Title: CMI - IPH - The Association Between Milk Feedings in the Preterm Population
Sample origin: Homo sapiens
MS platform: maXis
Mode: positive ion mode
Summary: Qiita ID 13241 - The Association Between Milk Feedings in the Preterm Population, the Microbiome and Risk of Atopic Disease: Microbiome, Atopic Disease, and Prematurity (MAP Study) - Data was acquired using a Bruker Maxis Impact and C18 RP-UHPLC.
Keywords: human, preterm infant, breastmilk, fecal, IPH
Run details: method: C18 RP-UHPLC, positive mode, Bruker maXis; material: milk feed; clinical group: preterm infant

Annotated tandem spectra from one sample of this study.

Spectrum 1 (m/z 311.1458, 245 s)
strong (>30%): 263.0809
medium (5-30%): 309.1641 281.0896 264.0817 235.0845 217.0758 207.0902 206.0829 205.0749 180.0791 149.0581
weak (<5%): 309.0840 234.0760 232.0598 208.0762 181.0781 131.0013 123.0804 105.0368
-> No annotation.

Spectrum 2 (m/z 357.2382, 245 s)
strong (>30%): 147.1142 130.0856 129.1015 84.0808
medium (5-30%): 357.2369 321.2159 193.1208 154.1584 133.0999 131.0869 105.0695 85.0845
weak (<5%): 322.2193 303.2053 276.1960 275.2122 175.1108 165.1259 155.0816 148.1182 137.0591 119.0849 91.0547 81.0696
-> Ion C18H33N2O5+, likely [M+H]+ of C18H32N2O5; structure open.
Assigned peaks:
- 84.0808: C5H10N+
- 105.0695: C8H9+
- 129.1015: C6H13N2O+
- 130.0856: C6H12NO2+
- 133.0999: C10H13+
- 154.1584: C10H20N+
- 155.0816: C7H11N2O2+
- 165.1259: C11H17O+ (loss of C7H16N2O4)
- 175.1108: C12H15O+ (loss of C6H18N2O4)
- 193.1208: C12H17O2+ (loss of C6H16N2O3)
- 275.2122: C17H27N2O+ (loss of CH6O4)
- 276.1960: C17H26NO2+ (loss of CH7NO3)
- 321.2159: C18H29N2O3+ (loss of 2 H2O)
- 357.2369: precursor

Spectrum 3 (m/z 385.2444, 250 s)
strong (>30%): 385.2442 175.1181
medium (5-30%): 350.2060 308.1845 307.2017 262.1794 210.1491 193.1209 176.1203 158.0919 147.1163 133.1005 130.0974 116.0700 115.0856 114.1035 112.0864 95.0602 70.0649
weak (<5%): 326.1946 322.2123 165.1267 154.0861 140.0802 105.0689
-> Ion C18H33N4O5+, likely [M+H]+ of C18H32N4O5; structure open.
Assigned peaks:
- 70.0649: C4H8N+
- 95.0602: C5H7N2+
- 112.0864: C5H10N3+
- 115.0856: C5H11N2O+
- 116.0700: C5H10NO2+
- 130.0974: C5H12N3O+
- 133.1005: C10H13+
- 140.0802: C6H10N3O+
- 147.1163: C11H15+
- 158.0919: C6H12N3O2+
- 165.1267: C11H17O+
- 175.1181: C6H15N4O2+
- 193.1209: C12H17O2+ (loss of C6H16N4O3)
- 210.1491: C12H20NO2+ (loss of C6H13N3O3)
- 262.1794: C16H24NO2+ (loss of C2H9N3O3)
- 307.2017: C17H27N2O3+ (loss of CH6N2O2)
- 308.1845: C17H26NO4+ (loss of CH7N3O)
- 322.2123: C17H28N3O3+ (loss of CH5NO2)
- 326.1946: C17H28NO5+ (loss of CH5N3)
- 350.2060: C18H28N3O4+ (loss of H2O + NH3)
- 385.2442: precursor

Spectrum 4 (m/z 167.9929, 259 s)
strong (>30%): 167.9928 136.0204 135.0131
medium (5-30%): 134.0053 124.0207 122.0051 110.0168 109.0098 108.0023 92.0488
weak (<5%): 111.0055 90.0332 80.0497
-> Neutral formula C7H5NS2 ([M+H]+); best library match 2-Mercaptobenzothiazole, SMILES S=c1[nH]c2ccccc2s1.
Assigned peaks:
- 90.0332: C6H4N+ (loss of CH2S2)
- 92.0488: C6H6N+ (loss of CS2)
- 108.0023: C6H4S+•
- 109.0098: C6H5S+ (loss of CHNS)
- 124.0207: C6H6NS+ (loss of CS)
- 134.0053: C7H4NS+ (loss of H2S)
- 135.0131: C7H5NS+•
- 136.0204: C7H6NS+ (loss of S)
- 167.9928: precursor

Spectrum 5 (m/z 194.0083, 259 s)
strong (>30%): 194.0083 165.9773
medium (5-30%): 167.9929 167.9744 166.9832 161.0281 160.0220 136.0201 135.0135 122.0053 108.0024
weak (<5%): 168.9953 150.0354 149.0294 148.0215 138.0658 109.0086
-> Ion formula C9H8NS2+; adduct and structure open.
Assigned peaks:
- 122.0053: C6H4NS+ (loss of C3H4S)
- 136.0201: C7H6NS+ (loss of C2H2S)
- 148.0215: C8H6NS+ (loss of CH2S)
- 160.0220: C9H6NS+ (loss of H2S)
- 165.9773: C7H4NS2+ (loss of C2H4)
- 167.9929: C7H6NS2+ (loss of C2H2)
- 194.0083: precursor

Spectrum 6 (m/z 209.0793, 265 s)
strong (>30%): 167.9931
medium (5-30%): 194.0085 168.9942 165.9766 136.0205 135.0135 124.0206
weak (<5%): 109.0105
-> Unknown.

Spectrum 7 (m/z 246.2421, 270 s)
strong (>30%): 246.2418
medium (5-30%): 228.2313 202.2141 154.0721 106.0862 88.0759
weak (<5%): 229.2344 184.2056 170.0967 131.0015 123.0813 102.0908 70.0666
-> Ion formula C14H32NO2+; adduct and structure open.
Assigned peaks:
- 184.2056: C12H26N+ (loss of C2H6O2)
- 228.2313: C14H30NO+ (loss of H2O)
- 246.2418: precursor

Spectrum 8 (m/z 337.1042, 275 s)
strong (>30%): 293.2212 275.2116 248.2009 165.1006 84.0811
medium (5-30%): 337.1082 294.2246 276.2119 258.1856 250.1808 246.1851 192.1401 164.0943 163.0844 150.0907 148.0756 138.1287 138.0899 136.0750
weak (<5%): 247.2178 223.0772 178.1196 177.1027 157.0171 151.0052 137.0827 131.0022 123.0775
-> No annotation.

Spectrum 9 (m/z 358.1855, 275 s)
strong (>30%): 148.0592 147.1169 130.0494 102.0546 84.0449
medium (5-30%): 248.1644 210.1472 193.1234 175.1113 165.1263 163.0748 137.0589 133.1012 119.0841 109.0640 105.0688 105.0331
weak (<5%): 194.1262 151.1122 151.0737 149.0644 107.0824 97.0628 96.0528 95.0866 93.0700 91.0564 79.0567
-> Ion formula C17H28NO7+; adduct and structure open.
Assigned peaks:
- 84.0449: C4H6NO+
- 102.0546: C4H8NO2+
- 105.0331: C7H5O+
- 105.0688: C8H9+
- 109.0640: C7H9O+
- 119.0841: C9H11+
- 130.0494: C5H8NO3+
- 133.1012: C10H13+
- 137.0589: C8H9O2+
- 147.1169: C11H15+
- 148.0592: C5H10NO4+
- 151.0737: C9H11O2+
- 151.1122: C10H15O+
- 163.0748: C10H11O2+ (loss of C7H17NO5)
- 165.1263: C11H17O+ (loss of C6H11NO6)
- 175.1113: C12H15O+ (loss of C5H13NO6)
- 210.1472: C12H20NO2+ (loss of C5H8O5)
- 248.1644: C15H22NO2+ (loss of C2H6O5)

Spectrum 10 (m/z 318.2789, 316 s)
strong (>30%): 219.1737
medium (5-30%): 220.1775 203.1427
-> Ion formula C21H36NO+; adduct and structure open.
Assigned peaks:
- 203.1427: C14H19O+ (loss of C7H17N)
- 219.1737: C15H23O+ (loss of C6H13N)

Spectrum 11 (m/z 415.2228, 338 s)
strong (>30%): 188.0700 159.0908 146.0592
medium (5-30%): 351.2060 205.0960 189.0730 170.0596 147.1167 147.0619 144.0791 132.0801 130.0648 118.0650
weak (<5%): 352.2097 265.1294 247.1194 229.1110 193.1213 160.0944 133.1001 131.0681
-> Ion C23H31N2O5+, likely [M+H]+ of C23H30N2O5; structure open.
Assigned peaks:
- 118.0650: C8H8N+
- 130.0648: C9H8N+
- 132.0801: C9H10N+
- 133.1001: C10H13+
- 144.0791: C10H10N+
- 146.0592: C9H8NO+
- 147.1167: C11H15+
- 159.0908: C10H11N2+
- 170.0596: C11H8NO+
- 188.0700: C11H10NO2+
- 193.1213: C12H17O2+
- 205.0960: C11H13N2O2+
- 351.2060: C22H27N2O2+ (loss of CH2O2 + H2O)

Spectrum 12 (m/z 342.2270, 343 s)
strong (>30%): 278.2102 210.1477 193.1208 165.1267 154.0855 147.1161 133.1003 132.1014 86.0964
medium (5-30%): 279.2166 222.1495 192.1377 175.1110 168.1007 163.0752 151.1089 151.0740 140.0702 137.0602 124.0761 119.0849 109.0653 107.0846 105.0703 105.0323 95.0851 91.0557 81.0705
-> Ion C18H32NO5+, likely [M+H]+ of C18H31NO5; structure open.
Assigned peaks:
- 81.0705: C6H9+
- 86.0964: C5H12N+
- 95.0851: C7H11+
- 105.0323: C7H5O+
- 105.0703: C8H9+
- 107.0846: C8H11+
- 109.0653: C7H9O+
- 119.0849: C9H11+
- 124.0761: C7H10NO+
- 132.1014: C6H14NO2+
- 133.1003: C10H13+
- 137.0602: C8H9O2+
- 140.0702: C7H10NO2+
- 147.1161: C11H15+ (loss of C7H17NO5)
- 151.0740: C9H11O2+ (loss of C9H21NO3)
- 154.0855: C8H12NO2+ (loss of C10H20O3)
- 163.0752: C10H11O2+ (loss of C8H21NO3)
- 165.1267: C11H17O+ (loss of C7H15NO4)
- 168.1007: C9H14NO2+ (loss of C9H18O3)
- 175.1110: C12H15O+ (loss of C6H17NO4)
- 192.1377: C12H18NO+ (loss of C6H14O4)
- 193.1208: C12H17O2+ (loss of C6H15NO3)
- 210.1477: C12H20NO2+ (loss of C6H12O3)
- 222.1495: C13H20NO2+ (loss of C5H12O3)
- 278.2102: C17H28NO2+ (loss of CH2O2 + H2O)

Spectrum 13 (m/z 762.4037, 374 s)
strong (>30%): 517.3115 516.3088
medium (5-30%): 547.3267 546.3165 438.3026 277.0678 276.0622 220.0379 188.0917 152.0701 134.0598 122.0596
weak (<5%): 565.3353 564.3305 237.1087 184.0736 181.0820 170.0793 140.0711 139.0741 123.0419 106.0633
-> Not annotated.

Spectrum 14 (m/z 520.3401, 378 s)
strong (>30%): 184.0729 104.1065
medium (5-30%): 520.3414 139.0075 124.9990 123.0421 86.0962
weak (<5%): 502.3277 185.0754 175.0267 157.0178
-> LPC 18:2, C26H50NO7P, [M+H]+; lysophosphatidylcholine by its class-specific fragments.
Assigned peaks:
- 86.0962: C5H12N+
- 104.1065: C5H14NO+
- 124.9990: C2H6O4P+
- 184.0729: C5H15NO4P+
- 520.3414: precursor

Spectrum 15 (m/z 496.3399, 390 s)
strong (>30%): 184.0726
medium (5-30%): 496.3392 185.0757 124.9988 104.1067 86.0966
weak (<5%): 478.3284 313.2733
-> Level 3: LPC 16:0 | C24H50NO7P | [M+H]+.
Assigned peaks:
- 86.0966: C5H12N+
- 104.1067: C5H14NO+
- 124.9988: C2H6O4P+
- 184.0726: C5H15NO4P+
- 496.3392: precursor

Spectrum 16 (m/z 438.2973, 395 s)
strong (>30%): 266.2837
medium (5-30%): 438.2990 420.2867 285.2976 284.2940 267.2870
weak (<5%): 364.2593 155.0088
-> C21H44NO6P, [M+H]+: LPE O-16:1 or an isomer (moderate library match).
Assigned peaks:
- 155.0088: C3H8O5P+
- 266.2837: C18H36N+ (loss of C3H9O6P)
- 284.2940: C18H38NO+ (loss of C3H7O5P)
- 364.2593: C18H39NO4P+ (loss of C3H6O2)
- 420.2867: C21H43NO5P+ (loss of H2O)
- 438.2990: precursor

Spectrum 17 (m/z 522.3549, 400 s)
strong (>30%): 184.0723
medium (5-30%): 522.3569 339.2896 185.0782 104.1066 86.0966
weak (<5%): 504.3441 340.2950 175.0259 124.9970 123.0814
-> lysophosphatidylcholine; LPC 18:1; C26H52NO7P; [M+H]+.
Assigned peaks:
- 86.0966: C5H12N+
- 104.1066: C5H14NO+
- 184.0723: C5H15NO4P+
- 339.2896: C21H39O3+ (loss of C5H14NO4P)
- 504.3441: C26H51NO6P+ (loss of H2O)
- 522.3569: precursor

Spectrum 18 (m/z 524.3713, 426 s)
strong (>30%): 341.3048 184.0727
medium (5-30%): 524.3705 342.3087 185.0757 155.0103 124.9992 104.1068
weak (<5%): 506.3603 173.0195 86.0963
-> Fragments are those of a lysophosphatidylcholine. Mass fits LPC 18:0, C26H54NO7P, as [M+H]+. Branching and the place of the chain on the backbone are not determined.
Assigned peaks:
- 86.0963: C5H12N+
- 104.1068: C5H14NO+
- 124.9992: C2H6O4P+
- 155.0103: C3H8O5P+
- 184.0727: C5H15NO4P+
- 341.3048: C21H41O3+ (loss of C5H14NO4P)
- 524.3705: precursor

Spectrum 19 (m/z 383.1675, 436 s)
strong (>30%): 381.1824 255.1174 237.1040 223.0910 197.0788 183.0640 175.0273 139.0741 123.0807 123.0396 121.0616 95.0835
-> No annotation.

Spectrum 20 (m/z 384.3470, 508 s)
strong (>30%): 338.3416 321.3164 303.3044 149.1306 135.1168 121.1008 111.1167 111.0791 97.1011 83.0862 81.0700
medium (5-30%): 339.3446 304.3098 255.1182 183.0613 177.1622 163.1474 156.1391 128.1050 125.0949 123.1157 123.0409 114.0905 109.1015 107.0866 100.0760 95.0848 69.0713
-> Ion C23H46NO3+, likely [M+H]+ of C23H45NO3; structure open.
Possible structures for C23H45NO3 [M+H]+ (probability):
- 23-amino-23-oxotricosanoic acid, NC(=O)CCCCCCCCCCCCCCCCCCCCCC(=O)O, p=14%
- something else, p=86%
Assigned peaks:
- 81.0700: C6H9+
- 83.0862: C6H11+
- 95.0848: C7H11+
- 97.1011: C7H13+
- 100.0760: C5H10NO+
- 109.1015: C8H13+
- 111.0791: C7H11O+
- 111.1167: C8H15+
- 114.0905: C6H12NO+
- 121.1008: C9H13+
- 123.1157: C9H15+
- 125.0949: C8H13O+
- 135.1168: C10H15+
- 163.1474: C12H19+
- 177.1622: C13H21+
- 303.3044: C22H39+ (loss of CH7NO3)
- 338.3416: C22H44NO+ (loss of CH2O2)

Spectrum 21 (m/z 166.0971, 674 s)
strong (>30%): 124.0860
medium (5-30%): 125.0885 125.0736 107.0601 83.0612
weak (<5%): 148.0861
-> Ion C8H12N3O+, likely [M+H]+ of C8H11N3O; structure open.
Possible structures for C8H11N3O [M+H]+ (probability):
- N-(4,6-dimethylpyrimidin-2-yl)acetamide, CC(=O)Nc1nc(C)cc(C)n1, p=5%
- N-(2,5-dimethylpyrimidin-4-yl)acetamide, CC(=O)Nc1nc(C)ncc1C (in silico), p=5%
- something else, p=90%
Assigned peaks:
- 83.0612: C4H7N2+ (loss of C4H5NO)
- 107.0601: C6H7N2+ (loss of C2H5NO)
- 124.0860: C6H10N3+ (loss of C2H2O)
- 148.0861: C8H10N3+ (loss of H2O)

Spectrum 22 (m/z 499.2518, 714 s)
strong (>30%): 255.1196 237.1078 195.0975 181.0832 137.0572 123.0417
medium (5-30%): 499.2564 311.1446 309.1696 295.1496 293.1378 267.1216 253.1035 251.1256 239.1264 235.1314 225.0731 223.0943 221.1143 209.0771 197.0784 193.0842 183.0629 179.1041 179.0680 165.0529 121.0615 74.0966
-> Unknown.

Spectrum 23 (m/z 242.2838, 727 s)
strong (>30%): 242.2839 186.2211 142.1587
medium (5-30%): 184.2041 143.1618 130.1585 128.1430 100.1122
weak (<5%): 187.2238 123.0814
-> Tetrabutylammonium, CCCC[N+](CCCC)(CCCC)CCCC; C16H36N, [M]+. No standard was run. Class: Organonitrogen compounds.
Possible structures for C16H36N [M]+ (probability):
- Tetrabutylammonium, CCCC[N+](CCCC)(CCCC)CCCC, p=97%
- something else, p=3%
Assigned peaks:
- 100.1122: C6H14N+ (loss of C10H22)
- 128.1430: C8H18N+ (loss of C8H18)
- 130.1585: C8H20N+ (loss of C8H16)
- 142.1587: C9H20N+ (loss of C7H16)
- 184.2041: C12H26N+ (loss of C4H10)
- 186.2211: C12H28N+ (loss of C4H8)
- 242.2839: precursor
